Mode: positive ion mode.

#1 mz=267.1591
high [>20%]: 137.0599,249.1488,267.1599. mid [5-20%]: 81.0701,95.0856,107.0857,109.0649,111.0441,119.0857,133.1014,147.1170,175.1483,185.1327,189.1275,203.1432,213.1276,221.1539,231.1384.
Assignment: Ion formula C15H23O4+; adduct and structure open. (p = 1.00). Eluted at 9.2 min.
Peaks:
  81.0701 C6H9+ (C9H14O4 lost)
  95.0856 C7H11+ (C8H12O4 lost)
  107.0857 C8H11+ (C7H12O4 lost)
  109.0649 C7H9O+ (C8H14O3 lost)
  111.0441 C6H7O2+ (C9H16O2 lost)
  119.0857 C9H11+ (C6H12O4 lost)
  137.0599 C8H9O2+ (C7H14O2 lost)
  147.1170 C11H15+ (C4H8O4 lost)
  175.1483 C13H19+ (C2H4O4 lost)
  185.1327 C14H17+ (CH6O4 lost)
  189.1275 C13H17O+ (C2H6O3 lost)
  203.1432 C14H19O+ (CH2O2 + H2O lost)
  213.1276 C15H17O+ (3 H2O lost)
  221.1539 C14H21O2+ (CH2O2 lost)
  231.1384 C15H19O2+ (2 H2O lost)
  249.1488 C15H21O3+ (H2O lost)
  267.1599 C15H23O4+ precursor

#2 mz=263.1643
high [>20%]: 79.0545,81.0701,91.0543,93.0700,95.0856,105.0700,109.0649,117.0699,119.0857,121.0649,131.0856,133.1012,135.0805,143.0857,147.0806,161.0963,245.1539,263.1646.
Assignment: Ion formula C16H23O3+; adduct and structure open. (p = 1.00). Eluted at 9.3 min.
Peaks:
  79.0545 C6H7+ (C10H16O3 lost)
  81.0701 C6H9+ (C10H14O3 lost)
  91.0543 C7H7+ (C9H16O3 lost)
  93.0700 C7H9+ (C9H14O3 lost)
  95.0856 C7H11+ (C9H12O3 lost)
  105.0700 C8H9+ (C8H14O3 lost)
  109.0649 C7H9O+ (C9H14O2 lost)
  117.0699 C9H9+ (C7H14O3 lost)
  119.0857 C9H11+ (C7H12O3 lost)
  121.0649 C8H9O+ (C8H14O2 lost)
  143.0857 C11H11+ (C5H12O3 lost)
  147.0806 C10H11O+ (C6H12O2 lost)
  161.0963 C11H13O+ (C5H10O2 lost)
  245.1539 C16H21O2+ (H2O lost)
  263.1646 C16H23O3+ precursor

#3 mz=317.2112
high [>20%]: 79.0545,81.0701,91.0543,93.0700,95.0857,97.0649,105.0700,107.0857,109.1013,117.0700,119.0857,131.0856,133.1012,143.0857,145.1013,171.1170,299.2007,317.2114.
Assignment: Ion formula C20H29O3+; adduct and structure open. (p = 1.00). Eluted at 9.3 min.
Peaks:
  79.0545 C6H7+
  81.0701 C6H9+
  91.0543 C7H7+
  93.0700 C7H9+
  95.0857 C7H11+
  97.0649 C6H9O+
  105.0700 C8H9+
  107.0857 C8H11+
  109.1013 C8H13+
  117.0700 C9H9+
  119.0857 C9H11+ (C11H18O3 lost)
  143.0857 C11H11+ (C9H18O3 lost)
  171.1170 C13H15+ (C7H14O3 lost)
  299.2007 C20H27O2+ (H2O lost)
  317.2114 C20H29O3+ precursor

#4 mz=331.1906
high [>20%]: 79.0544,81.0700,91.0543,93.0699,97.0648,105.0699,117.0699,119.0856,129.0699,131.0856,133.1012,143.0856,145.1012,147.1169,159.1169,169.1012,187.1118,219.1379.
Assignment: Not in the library, but it fragments like 9-hydroxy-1,4a-dimethyl-7-propan-2-yl-2,3,4,9,10,10a-hexahydrophenanthrene-1-carboxylic acid (CC(C)c1ccc2c(c1)C(O)CC1C(C)(C(=O)O)CCCC21C) offset by +13.9793 = +O -H2. So [M+H]+ of C20H26O4. The link is tentative. Eluted at 9.3 min.
Peaks:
  79.0544 C6H7+
  81.0700 C6H9+
  91.0543 C7H7+
  93.0699 C7H9+
  105.0699 C8H9+
  117.0699 C9H9+
  119.0856 C9H11+
  129.0699 C10H9+
  143.0856 C11H11+ (C9H16O4 lost)
  147.1169 C11H15+ (C9H12O4 lost)
  159.1169 C12H15+ (C8H12O4 lost)
  169.1012 C13H13+ (C7H14O4 lost)
  187.1118 C13H15O+ (C7H12O3 lost)

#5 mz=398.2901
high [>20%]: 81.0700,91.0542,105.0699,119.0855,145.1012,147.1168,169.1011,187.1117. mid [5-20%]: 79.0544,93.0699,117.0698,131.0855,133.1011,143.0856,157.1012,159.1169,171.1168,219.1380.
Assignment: Ion formula C22H40NO5+; adduct and structure open. (p = 1.00). Eluted at 9.3 min.
Peaks:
  79.0544 C6H7+
  81.0700 C6H9+
  91.0542 C7H7+
  93.0699 C7H9+
  105.0699 C8H9+
  117.0698 C9H9+
  119.0855 C9H11+
  143.0856 C11H11+
  147.1168 C11H15+
  157.1012 C12H13+
  159.1169 C12H15+
  169.1011 C13H13+
  171.1168 C13H15+
  187.1117 C13H15O+

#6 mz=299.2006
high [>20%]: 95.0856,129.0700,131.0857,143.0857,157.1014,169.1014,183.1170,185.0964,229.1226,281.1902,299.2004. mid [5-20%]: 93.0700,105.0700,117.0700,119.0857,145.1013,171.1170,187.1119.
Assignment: Ion formula C20H27O2+; adduct and structure open. (p = 1.00) Co-elutes with scan 3, which gives this ion as a fragment: possibly formed in the source. Eluted at 9.4 min.
Peaks:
  93.0700 C7H9+
  95.0856 C7H11+
  105.0700 C8H9+ (C12H18O2 lost)
  117.0700 C9H9+ (C11H18O2 lost)
  119.0857 C9H11+ (C11H16O2 lost)
  129.0700 C10H9+ (C10H18O2 lost)
  143.0857 C11H11+ (C9H16O2 lost)
  157.1014 C12H13+ (C8H14O2 lost)
  169.1014 C13H13+ (C7H14O2 lost)
  171.1170 C13H15+ (C7H12O2 lost)
  183.1170 C14H15+ (C6H12O2 lost)
  185.0964 C13H13O+ (C7H14O lost)
  187.1119 C13H15O+ (C7H12O lost)
  229.1226 C15H17O2+ (C5H10 lost)
  281.1902 C20H25O+ (H2O lost)
  299.2004 C20H27O2+ precursor

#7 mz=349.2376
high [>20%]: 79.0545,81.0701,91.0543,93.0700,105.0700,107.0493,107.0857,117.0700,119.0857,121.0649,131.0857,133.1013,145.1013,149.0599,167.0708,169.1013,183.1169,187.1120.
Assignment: Ion formula C21H33O4+; adduct and structure open. (p = 0.98). Eluted at 9.4 min.
Peaks:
  79.0545 C6H7+
  81.0701 C6H9+
  91.0543 C7H7+
  93.0700 C7H9+
  105.0700 C8H9+
  107.0493 C7H7O+
  107.0857 C8H11+
  117.0700 C9H9+
  119.0857 C9H11+
  121.0649 C8H9O+
  149.0599 C9H9O2+
  167.0708 C9H11O3+ (C12H22O lost)
  169.1013 C13H13+ (C8H20O4 lost)
  183.1169 C14H15+ (C7H18O4 lost)
  187.1120 C13H15O+ (C8H18O3 lost)

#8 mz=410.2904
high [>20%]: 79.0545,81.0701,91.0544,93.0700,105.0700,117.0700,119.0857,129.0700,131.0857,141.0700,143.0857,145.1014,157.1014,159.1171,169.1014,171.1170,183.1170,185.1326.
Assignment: Ion formula C23H40NO5+; adduct and structure open. (p = 1.00). Eluted at 9.4 min.
Peaks:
  79.0545 C6H7+
  81.0701 C6H9+
  91.0544 C7H7+
  93.0700 C7H9+
  105.0700 C8H9+
  117.0700 C9H9+
  119.0857 C9H11+
  129.0700 C10H9+
  141.0700 C11H9+
  143.0857 C11H11+
  157.1014 C12H13+
  159.1171 C12H15+
  169.1014 C13H13+
  171.1170 C13H15+
  183.1170 C14H15+
  185.1326 C14H17+

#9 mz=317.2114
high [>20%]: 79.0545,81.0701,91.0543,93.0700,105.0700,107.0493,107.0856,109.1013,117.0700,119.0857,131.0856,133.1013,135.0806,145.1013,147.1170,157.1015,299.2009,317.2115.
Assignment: Ion formula C20H29O3+; adduct and structure open. (p = 1.00). Eluted at 9.4 min.
Peaks:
  79.0545 C6H7+
  81.0701 C6H9+
  91.0543 C7H7+
  93.0700 C7H9+
  105.0700 C8H9+
  107.0493 C7H7O+
  107.0856 C8H11+
  109.1013 C8H13+
  117.0700 C9H9+
  119.0857 C9H11+ (C11H18O3 lost)
  147.1170 C11H15+ (C9H14O3 lost)
  157.1015 C12H13+ (C8H16O3 lost)
  299.2009 C20H27O2+ (H2O lost)
  317.2115 C20H29O3+ precursor

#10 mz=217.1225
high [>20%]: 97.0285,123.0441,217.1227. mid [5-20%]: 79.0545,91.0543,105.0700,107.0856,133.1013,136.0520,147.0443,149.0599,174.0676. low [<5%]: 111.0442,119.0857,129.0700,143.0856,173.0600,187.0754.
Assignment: Ion formula C14H17O2+; adduct and structure open. (p = 1.00). Eluted at 9.4 min.
Peaks:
  79.0545 C6H7+ (C8H10O2 lost)
  91.0543 C7H7+ (C7H10O2 lost)
  97.0285 C5H5O2+ (C9H12 lost)
  105.0700 C8H9+ (C6H8O2 lost)
  107.0856 C8H11+ (C6H6O2 lost)
  111.0442 C6H7O2+ (C8H10 lost)
  119.0857 C9H11+ (C5H6O2 lost)
  123.0441 C7H7O2+ (C7H10 lost)
  129.0700 C10H9+ (C4H8O2 lost)
  136.0520 C8H8O2+•
  143.0856 C11H11+ (C3H6O2 lost)
  147.0443 C9H7O2+ (C5H10 lost)
  149.0599 C9H9O2+ (C5H8 lost)
  173.0600 C11H9O2+ (C3H8 lost)
  174.0676 C11H10O2+•
  187.0754 C12H11O2+ (C2H6 lost)
  217.1227 C14H17O2+ precursor

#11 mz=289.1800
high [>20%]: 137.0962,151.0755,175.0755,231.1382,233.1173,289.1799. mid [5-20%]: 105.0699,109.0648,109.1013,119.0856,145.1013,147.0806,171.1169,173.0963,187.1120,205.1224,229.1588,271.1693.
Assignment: Ion formula C18H25O3+; adduct and structure open. Possibly formed in the source. (p = 1.00). Eluted at 9.4 min.
Peaks:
  105.0699 C8H9+ (C10H16O3 lost)
  109.0648 C7H9O+ (C11H16O2 lost)
  109.1013 C8H13+ (C10H12O3 lost)
  119.0856 C9H11+ (C9H14O3 lost)
  137.0962 C9H13O+ (C9H12O2 lost)
  147.0806 C10H11O+ (C8H14O2 lost)
  151.0755 C9H11O2+ (C9H14O lost)
  171.1169 C13H15+ (C5H10O3 lost)
  173.0963 C12H13O+ (C6H12O2 lost)
  175.0755 C11H11O2+ (C7H14O lost)
  187.1120 C13H15O+ (C5H10O2 lost)
  205.1224 C13H17O2+ (C5H8O lost)
  229.1588 C16H21O+ (C2H4O2 lost)
  231.1382 C15H19O2+ (C3H6O lost)
  233.1173 C14H17O3+ (C4H8 lost)
  271.1693 C18H23O2+ (H2O lost)
  289.1799 C18H25O3+ precursor

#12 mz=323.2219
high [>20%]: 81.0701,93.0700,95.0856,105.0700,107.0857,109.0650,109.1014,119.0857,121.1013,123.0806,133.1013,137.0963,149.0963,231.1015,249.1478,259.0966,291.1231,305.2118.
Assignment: Ion formula C19H31O4+; adduct and structure open. (p = 1.00). Eluted at 9.4 min.
Peaks:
  81.0701 C6H9+
  93.0700 C7H9+
  95.0856 C7H11+
  105.0700 C8H9+
  107.0857 C8H11+
  109.0650 C7H9O+
  109.1014 C8H13+
  119.0857 C9H11+
  123.0806 C8H11O+
  137.0963 C9H13O+ (C10H18O3 lost)
  149.0963 C10H13O+ (C9H18O3 lost)
  305.2118 C19H29O3+ (H2O lost)

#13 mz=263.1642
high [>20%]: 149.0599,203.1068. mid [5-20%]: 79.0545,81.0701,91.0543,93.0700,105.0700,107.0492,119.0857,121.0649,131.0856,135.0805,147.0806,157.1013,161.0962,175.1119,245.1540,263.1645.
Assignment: Ion formula C16H23O3+; adduct and structure open. (p = 1.00). Eluted at 9.4 min.
Peaks:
  79.0545 C6H7+ (C10H16O3 lost)
  81.0701 C6H9+ (C10H14O3 lost)
  91.0543 C7H7+ (C9H16O3 lost)
  93.0700 C7H9+ (C9H14O3 lost)
  105.0700 C8H9+ (C8H14O3 lost)
  107.0492 C7H7O+ (C9H16O2 lost)
  119.0857 C9H11+ (C7H12O3 lost)
  121.0649 C8H9O+ (C8H14O2 lost)
  147.0806 C10H11O+ (C6H12O2 lost)
  149.0599 C9H9O2+ (C7H14O lost)
  157.1013 C12H13+ (C4H10O3 lost)
  161.0962 C11H13O+ (C5H10O2 lost)
  175.1119 C12H15O+ (C4H8O2 lost)
  203.1068 C13H15O2+ (C3H8O lost)
  245.1540 C16H21O2+ (H2O lost)
  263.1645 C16H23O3+ precursor

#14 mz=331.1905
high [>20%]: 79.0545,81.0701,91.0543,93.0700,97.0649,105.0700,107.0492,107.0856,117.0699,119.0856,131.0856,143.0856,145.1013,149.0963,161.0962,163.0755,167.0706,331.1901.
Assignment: Ion formula C20H27O4+; adduct and structure open. (p = 1.00). Eluted at 9.5 min.
Peaks:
  79.0545 C6H7+
  81.0701 C6H9+
  91.0543 C7H7+
  93.0700 C7H9+
  97.0649 C6H9O+
  105.0700 C8H9+
  107.0492 C7H7O+
  107.0856 C8H11+
  117.0699 C9H9+
  119.0856 C9H11+
  143.0856 C11H11+ (C9H16O4 lost)
  149.0963 C10H13O+ (C10H14O3 lost)
  161.0962 C11H13O+ (C9H14O3 lost)
  163.0755 C10H11O2+ (C10H16O2 lost)
  167.0706 C9H11O3+ (C11H16O lost)
  331.1901 C20H27O4+ precursor

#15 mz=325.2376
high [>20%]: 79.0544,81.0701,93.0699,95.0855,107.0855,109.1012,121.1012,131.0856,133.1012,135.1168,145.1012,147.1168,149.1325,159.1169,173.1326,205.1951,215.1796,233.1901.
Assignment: Ion formula C19H33O4+; adduct and structure open. (p = 1.00). Eluted at 9.5 min.
Peaks:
  79.0544 C6H7+
  81.0701 C6H9+
  93.0699 C7H9+
  95.0855 C7H11+
  107.0855 C8H11+
  109.1012 C8H13+
  135.1168 C10H15+ (C9H18O4 lost)
  147.1168 C11H15+ (C8H18O4 lost)
  149.1325 C11H17+ (C8H16O4 lost)
  159.1169 C12H15+ (C7H18O4 lost)
  173.1326 C13H17+ (C6H16O4 lost)
  205.1951 C15H25+ (C4H8O4 lost)
  215.1796 C16H23+ (C3H10O4 lost)
  233.1901 C16H25O+ (C3H8O3 lost)

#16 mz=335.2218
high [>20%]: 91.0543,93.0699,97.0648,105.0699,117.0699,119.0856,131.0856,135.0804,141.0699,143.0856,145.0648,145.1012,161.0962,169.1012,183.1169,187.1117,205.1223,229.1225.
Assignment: Likely formula C20H30O4 ([M+H]+, ion C20H31O4+). (p = 0.84). Eluted at 9.5 min.
Peaks:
  91.0543 C7H7+
  93.0699 C7H9+
  97.0648 C6H9O+
  105.0699 C8H9+
  117.0699 C9H9+
  119.0856 C9H11+
  141.0699 C11H9+ (C9H22O4 lost)
  143.0856 C11H11+ (C9H20O4 lost)
  145.0648 C10H9O+ (C10H22O3 lost)
  161.0962 C11H13O+ (C9H18O3 lost)
  169.1012 C13H13+ (C7H18O4 lost)
  183.1169 C14H15+ (C6H16O4 lost)
  187.1117 C13H15O+ (C7H16O3 lost)
  205.1223 C13H17O2+ (C7H14O2 lost)

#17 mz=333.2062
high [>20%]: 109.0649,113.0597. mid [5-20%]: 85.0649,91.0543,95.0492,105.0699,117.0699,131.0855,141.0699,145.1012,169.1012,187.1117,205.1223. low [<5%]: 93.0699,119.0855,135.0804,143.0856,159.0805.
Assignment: Likely formula C20H28O4 ([M+H]+, ion C20H29O4+). (p = 0.75). Eluted at 9.6 min.
Peaks:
  85.0649 C5H9O+
  91.0543 C7H7+
  95.0492 C6H7O+
  105.0699 C8H9+
  109.0649 C7H9O+
  113.0597 C6H9O2+
  117.0699 C9H9+
  119.0855 C9H11+
  141.0699 C11H9+ (C9H20O4 lost)
  143.0856 C11H11+ (C9H18O4 lost)
  159.0805 C11H11O+ (C9H18O3 lost)
  169.1012 C13H13+ (C7H16O4 lost)
  187.1117 C13H15O+ (C7H14O3 lost)
  205.1223 C13H17O2+ (C7H12O2 lost)

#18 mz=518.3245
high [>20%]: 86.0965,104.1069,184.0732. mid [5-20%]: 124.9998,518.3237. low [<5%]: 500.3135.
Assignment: LPC 18:3, C26H48NO7P, [M+H]+; lysophosphatidylcholine by its class-specific fragments. Eluted at 9.6 min.
Peaks:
  86.0965 C5H12N+
  104.1069 C5H14NO+
  124.9998 C2H6O4P+
  184.0732 C5H15NO4P+
  500.3135 C26H47NO6P+ (H2O lost)
  518.3237 C26H49NO7P+ precursor

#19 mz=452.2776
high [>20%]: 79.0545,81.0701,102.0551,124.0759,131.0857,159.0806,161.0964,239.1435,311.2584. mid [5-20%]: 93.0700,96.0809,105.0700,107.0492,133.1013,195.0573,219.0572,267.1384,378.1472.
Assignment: Fragments are those of a lysophosphatidylethanolamine. Mass fits LPE 16:1, C21H42NO7P, as [M+H]+. The chain is known only by its carbons and double bonds. Eluted at 9.6 min.
Peaks:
  79.0545 C6H7+
  81.0701 C6H9+
  93.0700 C7H9+
  96.0809 C6H10N+
  102.0551 C4H8NO2+
  105.0700 C8H9+
  107.0492 C7H7O+
  124.0759 C7H10NO+
  159.0806 C11H11O+
  161.0964 C11H13O+
  239.1435 C17H19O+
  311.2584 C19H35O3+ (C2H8NO4P lost)

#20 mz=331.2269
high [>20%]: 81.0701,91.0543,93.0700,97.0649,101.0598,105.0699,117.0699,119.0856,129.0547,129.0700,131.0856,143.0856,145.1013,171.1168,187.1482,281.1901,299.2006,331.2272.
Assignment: Ion formula C21H31O3+; adduct and structure open. (p = 1.00). Eluted at 9.6 min.
Peaks:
  81.0701 C6H9+
  91.0543 C7H7+
  93.0700 C7H9+
  97.0649 C6H9O+
  101.0598 C5H9O2+
  105.0699 C8H9+
  117.0699 C9H9+
  119.0856 C9H11+
  129.0547 C6H9O3+
  129.0700 C10H9+
  143.0856 C11H11+ (C10H20O3 lost)
  171.1168 C13H15+ (C8H16O3 lost)
  187.1482 C14H19+ (C7H12O3 lost)
  281.1901 C20H25O+ (CH6O2 lost)
  299.2006 C20H27O2+ (CH4O lost)
  331.2272 C21H31O3+ precursor

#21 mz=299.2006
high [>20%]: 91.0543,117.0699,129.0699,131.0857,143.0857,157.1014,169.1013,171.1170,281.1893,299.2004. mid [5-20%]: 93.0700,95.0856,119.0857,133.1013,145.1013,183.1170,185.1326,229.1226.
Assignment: Ion formula C20H27O2+; adduct and structure open. (p = 1.00). Eluted at 9.6 min.
Peaks:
  91.0543 C7H7+
  93.0700 C7H9+
  95.0856 C7H11+
  117.0699 C9H9+ (C11H18O2 lost)
  119.0857 C9H11+ (C11H16O2 lost)
  129.0699 C10H9+ (C10H18O2 lost)
  143.0857 C11H11+ (C9H16O2 lost)
  157.1014 C12H13+ (C8H14O2 lost)
  169.1013 C13H13+ (C7H14O2 lost)
  171.1170 C13H15+ (C7H12O2 lost)
  183.1170 C14H15+ (C6H12O2 lost)
  185.1326 C14H17+ (C6H10O2 lost)
  229.1226 C15H17O2+ (C5H10 lost)
  281.1893 C20H25O+ (H2O lost)
  299.2004 C20H27O2+ precursor

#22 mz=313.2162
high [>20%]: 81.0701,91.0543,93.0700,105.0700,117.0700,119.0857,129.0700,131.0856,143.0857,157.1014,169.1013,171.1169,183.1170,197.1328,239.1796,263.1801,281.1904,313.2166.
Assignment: Ion formula C21H29O2+; adduct and structure open. (p = 1.00). Eluted at 9.7 min.
Peaks:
  81.0701 C6H9+
  91.0543 C7H7+
  93.0700 C7H9+
  105.0700 C8H9+
  117.0700 C9H9+ (C12H20O2 lost)
  119.0857 C9H11+ (C12H18O2 lost)
  129.0700 C10H9+ (C11H20O2 lost)
  143.0857 C11H11+ (C10H18O2 lost)
  157.1014 C12H13+ (C9H16O2 lost)
  169.1013 C13H13+ (C8H16O2 lost)
  171.1169 C13H15+ (C8H14O2 lost)
  183.1170 C14H15+ (C7H14O2 lost)
  197.1328 C15H17+ (C6H12O2 lost)
  239.1796 C18H23+ (C3H6O2 lost)
  263.1801 C20H23+ (CH6O2 lost)
  281.1904 C20H25O+ (CH4O lost)
  313.2166 C21H29O2+ precursor

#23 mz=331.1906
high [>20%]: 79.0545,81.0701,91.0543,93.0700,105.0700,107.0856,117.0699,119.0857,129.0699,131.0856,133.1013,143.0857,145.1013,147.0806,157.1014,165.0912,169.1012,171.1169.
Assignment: Ion formula C20H27O4+; adduct and structure open. (p = 1.00). Eluted at 9.7 min.
Peaks:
  79.0545 C6H7+
  81.0701 C6H9+
  91.0543 C7H7+
  93.0700 C7H9+
  105.0700 C8H9+
  107.0856 C8H11+
  117.0699 C9H9+
  119.0857 C9H11+
  129.0699 C10H9+
  143.0857 C11H11+ (C9H16O4 lost)
  147.0806 C10H11O+ (C10H16O3 lost)
  157.1014 C12H13+ (C8H14O4 lost)
  165.0912 C10H13O2+ (C10H14O2 lost)
  169.1012 C13H13+ (C7H14O4 lost)
  171.1169 C13H15+ (C7H12O4 lost)

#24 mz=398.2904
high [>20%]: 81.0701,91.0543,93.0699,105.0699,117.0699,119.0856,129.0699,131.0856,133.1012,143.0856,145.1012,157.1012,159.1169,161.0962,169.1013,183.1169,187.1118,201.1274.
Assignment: Ion formula C22H40NO5+; adduct and structure open. (p = 1.00). Eluted at 9.7 min.
Peaks:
  81.0701 C6H9+
  91.0543 C7H7+
  93.0699 C7H9+
  105.0699 C8H9+
  117.0699 C9H9+
  119.0856 C9H11+
  129.0699 C10H9+
  143.0856 C11H11+
  157.1012 C12H13+
  159.1169 C12H15+
  161.0962 C11H13O+
  169.1013 C13H13+
  183.1169 C14H15+
  187.1118 C13H15O+
  201.1274 C14H17O+ (C8H23NO4 lost)

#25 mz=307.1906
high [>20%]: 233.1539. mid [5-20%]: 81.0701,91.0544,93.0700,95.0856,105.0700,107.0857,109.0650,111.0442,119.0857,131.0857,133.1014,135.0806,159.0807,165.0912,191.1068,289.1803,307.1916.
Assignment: Ion formula C18H27O4+; adduct and structure open. (p = 1.00). Eluted at 9.8 min.
Peaks:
  81.0701 C6H9+
  91.0544 C7H7+
  93.0700 C7H9+
  95.0856 C7H11+
  105.0700 C8H9+
  107.0857 C8H11+
  109.0650 C7H9O+ (C11H18O3 lost)
  111.0442 C6H7O2+ (C12H20O2 lost)
  119.0857 C9H11+ (C9H16O4 lost)
  159.0807 C11H11O+ (C7H16O3 lost)
  165.0912 C10H13O2+ (C8H14O2 lost)
  191.1068 C12H15O2+ (C6H12O2 lost)
  233.1539 C15H21O2+ (C3H6O2 lost)
  289.1803 C18H25O3+ (H2O lost)
  307.1916 C18H27O4+ precursor

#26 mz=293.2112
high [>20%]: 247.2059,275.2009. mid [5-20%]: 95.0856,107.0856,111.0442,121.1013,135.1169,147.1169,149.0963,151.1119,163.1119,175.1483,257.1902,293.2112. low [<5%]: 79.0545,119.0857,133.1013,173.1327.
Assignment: Ion formula C18H29O3+; adduct and structure open. (p = 1.00). Eluted at 9.8 min.
Peaks:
  79.0545 C6H7+
  95.0856 C7H11+ (C11H18O3 lost)
  107.0856 C8H11+ (C10H18O3 lost)
  111.0442 C6H7O2+ (C12H22O lost)
  119.0857 C9H11+ (C9H18O3 lost)
  135.1169 C10H15+ (C8H14O3 lost)
  147.1169 C11H15+ (C7H14O3 lost)
  149.0963 C10H13O+ (C8H16O2 lost)
  151.1119 C10H15O+ (C8H14O2 lost)
  163.1119 C11H15O+ (C7H14O2 lost)
  173.1327 C13H17+ (C5H12O3 lost)
  175.1483 C13H19+ (C5H10O3 lost)
  247.2059 C17H27O+ (CH2O2 lost)
  257.1902 C18H25O+ (2 H2O lost)
  275.2009 C18H27O2+ (H2O lost)
  293.2112 C18H29O3+ precursor

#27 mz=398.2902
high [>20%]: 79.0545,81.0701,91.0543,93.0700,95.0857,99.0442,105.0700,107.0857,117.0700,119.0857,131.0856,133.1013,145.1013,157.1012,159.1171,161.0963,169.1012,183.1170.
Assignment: Ion formula C22H40NO5+; adduct and structure open. (p = 1.00). Eluted at 9.8 min.
Peaks:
  79.0545 C6H7+
  81.0701 C6H9+
  91.0543 C7H7+
  93.0700 C7H9+
  95.0857 C7H11+
  99.0442 C5H7O2+
  105.0700 C8H9+
  107.0857 C8H11+
  117.0700 C9H9+
  119.0857 C9H11+
  157.1012 C12H13+
  159.1171 C12H15+
  161.0963 C11H13O+
  169.1012 C13H13+
  183.1170 C14H15+

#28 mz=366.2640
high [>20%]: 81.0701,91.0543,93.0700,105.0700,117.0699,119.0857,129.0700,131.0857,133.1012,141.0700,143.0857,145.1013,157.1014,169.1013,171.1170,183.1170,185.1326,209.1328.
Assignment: Ion formula C21H36NO4+; adduct and structure open. (p = 1.00). Eluted at 9.9 min.
Peaks:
  81.0701 C6H9+
  91.0543 C7H7+
  93.0700 C7H9+
  105.0700 C8H9+
  117.0699 C9H9+
  119.0857 C9H11+
  129.0700 C10H9+
  141.0700 C11H9+
  143.0857 C11H11+
  157.1014 C12H13+
  169.1013 C13H13+ (C8H23NO4 lost)
  171.1170 C13H15+ (C8H21NO4 lost)
  183.1170 C14H15+ (C7H21NO4 lost)
  185.1326 C14H17+ (C7H19NO4 lost)

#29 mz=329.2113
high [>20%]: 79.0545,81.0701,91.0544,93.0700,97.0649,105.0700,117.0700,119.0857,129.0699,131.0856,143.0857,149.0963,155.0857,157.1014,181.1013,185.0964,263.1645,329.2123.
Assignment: Level 3: related to the [M+H]+ ion of dydrogesterone, CC(=O)C1CCC2C3C=CC4=CC(=O)CCC4(C)C3CCC12C, with +O (+15.9949 Da). Ion C21H29O3+, neutral C21H28O3. The link is tentative. Eluted at 9.9 min.
Peaks:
  79.0545 C6H7+
  81.0701 C6H9+
  91.0544 C7H7+
  93.0700 C7H9+
  97.0649 C6H9O+
  105.0700 C8H9+
  117.0700 C9H9+
  119.0857 C9H11+
  129.0699 C10H9+
  143.0857 C11H11+ (C10H18O3 lost)
  149.0963 C10H13O+ (C11H16O2 lost)
  155.0857 C12H11+ (C9H18O3 lost)
  157.1014 C12H13+ (C9H16O3 lost)
  181.1013 C14H13+ (C7H16O3 lost)
  185.0964 C13H13O+ (C8H16O2 lost)
  329.2123 C21H29O3+ precursor

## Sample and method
Source given for the study: Ocean Environmental Samples
Mass spectrometer: Q Exactive
Setting: ocean, CCE P2107 cruise
Method: Q Exactive
Data set: 220420 CCEP2107JA EnvMetabOrbi
Tags: Ocean
